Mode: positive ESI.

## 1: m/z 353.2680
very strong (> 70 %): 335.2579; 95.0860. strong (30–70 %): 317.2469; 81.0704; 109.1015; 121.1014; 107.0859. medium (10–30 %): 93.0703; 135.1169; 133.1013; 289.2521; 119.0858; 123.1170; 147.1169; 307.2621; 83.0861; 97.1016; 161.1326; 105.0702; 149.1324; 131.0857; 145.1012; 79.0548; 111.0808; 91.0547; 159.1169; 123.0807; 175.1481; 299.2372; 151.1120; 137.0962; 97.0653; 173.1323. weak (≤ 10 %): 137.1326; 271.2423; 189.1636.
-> Composition C21H37O4+; not identified further. Retention 604 s.
Fragment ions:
  335.2579: C21H35O3+
  299.2372: C21H31O+
  271.2423: C20H31+
  189.1636: C14H21+
  175.1481: C13H19+
  173.1323: C13H17+
  161.1326: C12H17+
  159.1169: C12H15+
  151.1120: C10H15O+
  149.1324: C11H17+
  147.1169: C11H15+
  145.1012: C11H13+
  137.1326: C10H17+
  137.0962: C9H13O+
  135.1169: C10H15+
  131.0857: C10H11+
  123.1170: C9H15+
  123.0807: C8H11O+
  119.0858: C9H11+
  111.0808: C7H11O+
  109.1015: C8H13+
  107.0859: C8H11+
  105.0702: C8H9+
  97.1016: C7H13+
  97.0653: C6H9O+
  95.0860: C7H11+
  93.0703: C7H9+
  91.0547: C7H7+
  83.0861: C6H11+
  81.0704: C6H9+
  79.0548: C6H7+

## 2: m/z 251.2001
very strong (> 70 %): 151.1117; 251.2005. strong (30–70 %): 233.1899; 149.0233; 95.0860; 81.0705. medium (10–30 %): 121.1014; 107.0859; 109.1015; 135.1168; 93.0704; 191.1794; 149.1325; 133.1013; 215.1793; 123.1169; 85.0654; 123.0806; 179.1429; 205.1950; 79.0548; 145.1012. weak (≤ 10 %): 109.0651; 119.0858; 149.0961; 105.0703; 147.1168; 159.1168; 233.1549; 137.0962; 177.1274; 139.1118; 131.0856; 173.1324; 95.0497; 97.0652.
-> Composition C16H27O2+; not identified further. Retention 605 s.
Fragment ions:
  251.2005: C16H27O2+ (precursor)
  233.1899: C16H25O+
  215.1793: C16H23+
  205.1950: C15H25+
  191.1794: C14H23+
  179.1429: C12H19O+
  177.1274: C12H17O+
  173.1324: C13H17+
  151.1117: C10H15O+
  149.1325: C11H17+
  149.0961: C10H13O+
  147.1168: C11H15+
  139.1118: C9H15O+
  137.0962: C9H13O+
  135.1168: C10H15+
  131.0856: C10H11+
  123.1169: C9H15+
  123.0806: C8H11O+
  119.0858: C9H11+
  109.1015: C8H13+
  109.0651: C7H9O+
  107.0859: C8H11+
  105.0703: C8H9+
  97.0652: C6H9O+
  95.0860: C7H11+
  95.0497: C6H7O+
  93.0704: C7H9+
  85.0654: C5H9O+
  81.0705: C6H9+
  79.0548: C6H7+

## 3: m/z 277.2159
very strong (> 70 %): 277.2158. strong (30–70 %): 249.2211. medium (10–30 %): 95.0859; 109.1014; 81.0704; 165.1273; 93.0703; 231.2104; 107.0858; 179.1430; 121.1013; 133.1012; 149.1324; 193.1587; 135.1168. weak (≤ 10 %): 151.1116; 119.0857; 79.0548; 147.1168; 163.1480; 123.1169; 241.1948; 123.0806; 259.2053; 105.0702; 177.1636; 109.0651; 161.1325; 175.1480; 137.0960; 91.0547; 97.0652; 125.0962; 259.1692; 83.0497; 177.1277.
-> Composition C18H29O2+; not identified further. Retention 606 s.
Fragment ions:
  277.2158: C18H29O2+ (precursor)
  259.2053: C18H27O+
  249.2211: C17H29O+
  241.1948: C18H25+
  231.2104: C17H27+
  193.1587: C13H21O+
  179.1430: C12H19O+
  177.1636: C13H21+
  177.1277: C12H17O+
  175.1480: C13H19+
  165.1273: C11H17O+
  163.1480: C12H19+
  161.1325: C12H17+
  151.1116: C10H15O+
  149.1324: C11H17+
  147.1168: C11H15+
  137.0960: C9H13O+
  135.1168: C10H15+
  125.0962: C8H13O+
  123.1169: C9H15+
  123.0806: C8H11O+
  119.0857: C9H11+
  109.1014: C8H13+
  109.0651: C7H9O+
  107.0858: C8H11+
  105.0702: C8H9+
  97.0652: C6H9O+
  95.0859: C7H11+
  93.0703: C7H9+
  91.0547: C7H7+
  83.0497: C5H7O+
  81.0704: C6H9+
  79.0548: C6H7+

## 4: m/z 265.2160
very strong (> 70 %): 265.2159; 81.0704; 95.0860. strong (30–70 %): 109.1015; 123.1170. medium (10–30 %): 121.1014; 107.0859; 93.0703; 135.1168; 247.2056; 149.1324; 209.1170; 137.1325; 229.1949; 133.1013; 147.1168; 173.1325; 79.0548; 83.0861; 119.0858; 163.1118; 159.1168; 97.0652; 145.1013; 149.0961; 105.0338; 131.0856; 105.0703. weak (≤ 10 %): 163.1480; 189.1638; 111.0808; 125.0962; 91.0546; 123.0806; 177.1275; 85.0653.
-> Composition C17H29O2+; not identified further. Likely class: Fatty Acyls. Retention 607 s.
Fragment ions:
  265.2159: C17H29O2+ (precursor)
  247.2056: C17H27O+
  229.1949: C17H25+
  189.1638: C14H21+
  177.1275: C12H17O+
  163.1480: C12H19+
  163.1118: C11H15O+
  149.1324: C11H17+
  149.0961: C10H13O+
  147.1168: C11H15+
  145.1013: C11H13+
  137.1325: C10H17+
  135.1168: C10H15+
  131.0856: C10H11+
  125.0962: C8H13O+
  123.1170: C9H15+
  123.0806: C8H11O+
  119.0858: C9H11+
  111.0808: C7H11O+
  109.1015: C8H13+
  107.0859: C8H11+
  105.0703: C8H9+
  105.0338: C7H5O+
  97.0652: C6H9O+
  95.0860: C7H11+
  93.0703: C7H9+
  91.0546: C7H7+
  85.0653: C5H9O+
  83.0861: C6H11+
  81.0704: C6H9+
  79.0548: C6H7+

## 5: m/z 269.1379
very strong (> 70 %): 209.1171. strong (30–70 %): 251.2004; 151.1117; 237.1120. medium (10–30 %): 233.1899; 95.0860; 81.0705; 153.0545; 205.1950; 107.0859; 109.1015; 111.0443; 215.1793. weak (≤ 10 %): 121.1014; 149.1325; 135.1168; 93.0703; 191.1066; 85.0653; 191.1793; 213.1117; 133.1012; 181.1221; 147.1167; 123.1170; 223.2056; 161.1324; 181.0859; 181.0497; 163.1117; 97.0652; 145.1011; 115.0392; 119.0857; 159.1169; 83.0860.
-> C14H21O5+; most likely C14H20O5 as [M+H]+. No structure assigned. Retention 605 s.
Fragment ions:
  237.1120: C13H17O4+
  213.1117: C11H17O4+
  209.1171: C12H17O3+
  191.1066: C12H15O2+
  181.1221: C11H17O2+
  181.0859: C10H13O3+
  181.0497: C9H9O4+
  163.1117: C11H15O+
  161.1324: C12H17+
  159.1169: C12H15+
  153.0545: C8H9O3+
  151.1117: C10H15O+
  149.1325: C11H17+
  147.1167: C11H15+
  145.1011: C11H13+
  135.1168: C10H15+
  123.1170: C9H15+
  119.0857: C9H11+
  115.0392: C5H7O3+
  111.0443: C6H7O2+
  109.1015: C8H13+
  107.0859: C8H11+
  97.0652: C6H9O+
  95.0860: C7H11+
  93.0703: C7H9+
  85.0653: C5H9O+
  83.0860: C6H11+
  81.0705: C6H9+

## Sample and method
Source given for the study: environmental samples
Mass spectrometer: Q Exactive
Storage ph: 2
Material: seawater extracted on PPL resin
Dose: 1 ng
Setting: coastal seawater pier
Time: 20 h
Treatment: xenobiotic mix spike
Data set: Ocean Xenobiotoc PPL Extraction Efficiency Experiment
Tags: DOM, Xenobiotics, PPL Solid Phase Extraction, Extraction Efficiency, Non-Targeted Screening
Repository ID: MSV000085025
